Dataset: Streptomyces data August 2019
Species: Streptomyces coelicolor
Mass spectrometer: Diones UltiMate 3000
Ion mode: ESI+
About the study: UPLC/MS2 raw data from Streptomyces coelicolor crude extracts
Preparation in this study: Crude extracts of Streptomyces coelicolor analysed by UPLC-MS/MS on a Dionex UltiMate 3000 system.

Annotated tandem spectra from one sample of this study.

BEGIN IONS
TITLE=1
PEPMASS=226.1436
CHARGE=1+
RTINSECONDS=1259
71.050 3 C4H7O+
138.091 26 C8H12NO+
180.137 3 C11H18NO+
185.128 3
190.121 6 C12H16NO+
208.098 3
208.133 44 C12H18NO2+
226.143 100 C12H20NO3+ precursor
END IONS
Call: C12H20NO3+; most likely C12H19NO3 as [M+H]+. No structure assigned.

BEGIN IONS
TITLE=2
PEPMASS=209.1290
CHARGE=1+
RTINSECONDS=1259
100.082 2
120.080 3 C8H10N+
121.084 4
123.091 5 C7H11N2+
125.071 33 C6H9N2O+
137.107 5 C8H13N2+
139.094 3
153.065 6 C7H9N2O2+
153.138 3 C9H17N2+
163.122 26 C10H15N2+
171.174 2
181.133 4 C10H17N2O+
191.034 3
191.116 15 C11H15N2O+
197.136 2
209.128 100 C11H17N2O2+ precursor
END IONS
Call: The ion is C11H17N2O2+.

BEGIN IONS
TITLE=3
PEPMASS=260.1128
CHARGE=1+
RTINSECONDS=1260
55.019 5 C3H3O+
69.071 22 C5H9+
78.052 5
86.097 32 C5H12N+
100.039 51 C4H6NO2+
101.024 18 C4H5O3+
128.034 45 C5H6NO3+
131.905 5
132.031 5
146.044 9 C5H8NO4+
168.101 47 C9H14NO2+
196.096 100 C10H14NO3+
214.107 44 C10H16NO4+
END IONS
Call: C11H18NO6+; most likely C11H17NO6 as [M+H]+. No structure assigned. Class: Carboxylic acids and derivatives.
Ranked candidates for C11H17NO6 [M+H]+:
CCC(C)C(NC(=O)C(=O)CCC(=O)O)C(=O)O (in silico), p=0.19
not listed, p=0.81

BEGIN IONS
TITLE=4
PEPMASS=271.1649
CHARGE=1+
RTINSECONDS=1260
70.066 19 C4H8N+
86.097 16 C5H12N+
109.101 6 C8H13+
116.071 100 C5H10NO2+
128.107 16 C7H14NO+
140.070 9 C7H10NO2+
END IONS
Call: C13H23N2O4+; most likely C13H22N2O4 as [M+H]+. No structure assigned. Class: Carboxylic acids and derivatives.
Ranked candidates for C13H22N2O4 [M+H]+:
CC(=O)NC(CC(C)C)C(=O)N1CCCC1C(=O)O, p=0.10
CCC(C)C(NC(C)=O)C(=O)N1CCCC1C(=O)O (in silico), p=0.07
not listed, p=0.83

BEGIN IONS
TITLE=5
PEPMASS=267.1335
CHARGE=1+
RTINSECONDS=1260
134.096 100 C9H12N+
161.107 28 C10H13N2+
162.091 48 C10H12NO+
179.118 5 C10H15N2O+
197.128 36 C10H17N2O2+
239.138 19 C12H19N2O3+
END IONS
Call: C13H19N2O4+; most likely C13H18N2O4 as [M+H]+. No structure assigned. Class: Carboxylic acids and derivatives.
Ranked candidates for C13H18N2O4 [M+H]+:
CC(=O)NC(CCCCn1cccc1C=O)C(=O)O (in silico), p=0.19
not listed, p=0.81
